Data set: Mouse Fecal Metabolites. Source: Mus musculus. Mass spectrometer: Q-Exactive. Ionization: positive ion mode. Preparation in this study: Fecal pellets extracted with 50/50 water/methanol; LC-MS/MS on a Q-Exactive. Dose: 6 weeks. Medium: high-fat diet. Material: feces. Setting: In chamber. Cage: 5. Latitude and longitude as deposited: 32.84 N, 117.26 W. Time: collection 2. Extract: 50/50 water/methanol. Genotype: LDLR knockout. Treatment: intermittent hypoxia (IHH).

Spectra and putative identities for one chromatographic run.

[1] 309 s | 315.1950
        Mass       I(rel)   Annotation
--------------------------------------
      95.086            5
     131.086            4 C10H11+ loss of C10H16O3
     147.080            6 C10H11O+ loss of C10H16O2
     149.096            5
     187.112          100 C13H15O+ loss of C7H12O2
     188.115           16
     199.112            8 C14H15O+ loss of C6H12O2
     213.127            6 C15H17O+ loss of C5H10O2
     227.143            7 C16H19O+ loss of C4H8O2
     269.189           10 C19H25O+ loss of CH2O2
     271.205            4 C19H27O+ loss of CO2
     315.195           56 C20H27O3+ precursor
Result: [M+H]+ of C20H26O3. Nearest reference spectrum 1,4a-dimethyl-9-oxo-7-propan-2-yl-3,4,10,10a-tetrahydro-2H-phenanthrene-1-carboxylic acid, CC(C)c1ccc2c(c1)C(=O)CC1C(C)(C(=O)O)CCCC21C; the fit is partial, so an isomer is as likely.

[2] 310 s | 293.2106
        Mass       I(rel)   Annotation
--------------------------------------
      57.070           16      C4H9+
      69.070           20      C5H9+
      71.086           17     C5H11+
      81.070           34      C6H9+
      83.086           17     C6H11+
      93.071           13      C7H9+
      95.086           38 C7H11+ loss of C11H18O3
      97.101           14 C7H13+ loss of C11H16O3
     107.086           16 C8H11+ loss of C10H18O3
     109.101           25 C8H13+ loss of C10H16O3
     121.101           13 C9H13+ loss of C9H16O3
     149.133           18 C11H17+ loss of C7H12O3
     151.112           20 C10H15O+ loss of C8H14O2
     293.210          100 C18H29O3+ precursor
Result: The ion is C18H29O3+.

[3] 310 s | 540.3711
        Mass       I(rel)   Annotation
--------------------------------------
      81.070           29      C6H9+
      86.097           22
      95.085           26     C7H11+
     104.107           66   C5H14NO+
     107.087           21
     109.103           28
     120.081           61    C8H10N+
     126.024           42
     135.119           20
     145.103           19
     166.086          100  C9H12NO2+
     184.076           50
     339.268           29   C24H35O+
     504.353           40
Result: Tentative: Phenylalanine conjugated chenodeoxycholic acid (C33H49NO5, [M+H]+), CC(CCC(=O)NC(Cc1ccccc1)C(=O)O)C1CCC2C3C(O)CC4CC(O)CCC4(C)C3CCC12C, or a close isomer. The spectrum does not separate it from Phe-DCA (CC(CCC(=O)NC(Cc1ccccc1)C(=O)O)C1CCC2C3CCC4CC(O)CCC4(C)C3CC(O)C12C).

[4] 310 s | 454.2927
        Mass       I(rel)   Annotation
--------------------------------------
      57.070           10      C4H9+
      62.060           26    C2H8NO+
      71.086           11     C5H11+
      81.070            5      C6H9+
      85.101            7     C6H13+
      95.085            8     C7H11+
     109.101            6     C8H13+
     155.010            7   C3H8O5P+
     282.279           12 C18H36NO+ loss of C3H9O6P
     313.239            5 C18H33O4+ loss of C3H12NO3P
     313.273          100 C19H37O3+ loss of C2H8NO4P
     314.276           25
Result: Level 3: LPE 16:0 | C21H44NO7P | [M+H]+.

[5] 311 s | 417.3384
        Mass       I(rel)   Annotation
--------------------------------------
      81.070           63      C6H9+
      95.086           64     C7H11+
      97.101           28     C7H13+
     107.086           43     C8H11+
     109.101           53     C8H13+
     119.086           35     C9H11+
     121.101           47     C9H13+
     135.117           36    C10H15+
     137.046           54
     149.132           33    C11H17+
     161.133           33    C12H17+
     175.149           40    C13H19+
     399.326          100 C27H43O2+ loss of H2O
     400.334           34 C27H44O2+•
Result: The ion is C27H45O3+.

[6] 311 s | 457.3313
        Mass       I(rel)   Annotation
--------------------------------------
      95.086           26     C7H11+
     107.086           20     C8H11+
     109.101           28     C8H13+
     119.086           26     C9H11+
     121.101           22     C9H13+
     149.096          100   C10H13O+
     161.132           21    C12H17+
     175.148           24    C13H19+
     177.164           18    C13H21+
     187.148           24    C14H19+
     189.164           24    C14H21+
     193.159           19   C13H21O+
     393.315           20 C28H41O+ loss of CH2O2 + H2O
     411.326           31 C28H43O2+ loss of CH2O2
Result: Level 3: related to the [M+H]+ ion of Betulonic acid, C=C(C)C1CCC2(C(=O)O)CCC3(C)C(CCC4C5(C)CCC(=O)C(C)(C)C5CCC43C)C12, with +O -CH2 (+1.9793 Da). So [M+H]+ of C29H44O4. The link is tentative.

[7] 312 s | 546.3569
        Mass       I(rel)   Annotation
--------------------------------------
      86.096           17    C5H12N+
     104.107           50   C5H14NO+
     125.000            6   C2H6O4P+
     184.074          100 C5H15NO4P+
     185.077            6
     546.356            6 C28H53NO7P+ precursor
Result: Fragments are those of a lysophosphatidylcholine. Mass fits LPC 20:3, C28H52NO7P, as [M+H]+.

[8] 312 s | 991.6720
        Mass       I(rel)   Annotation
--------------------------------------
      86.096           15    C5H12N+
     104.107           97   C5H14NO+
     105.110            5
     125.000            4   C2H6O4P+
     184.073          100 C5H15NO4P+
     185.077            5
     478.329            6
     496.340           31
     497.343            9
Result: The ion is C48H101N2O14P2+. Likely class: Glycerophospholipids.
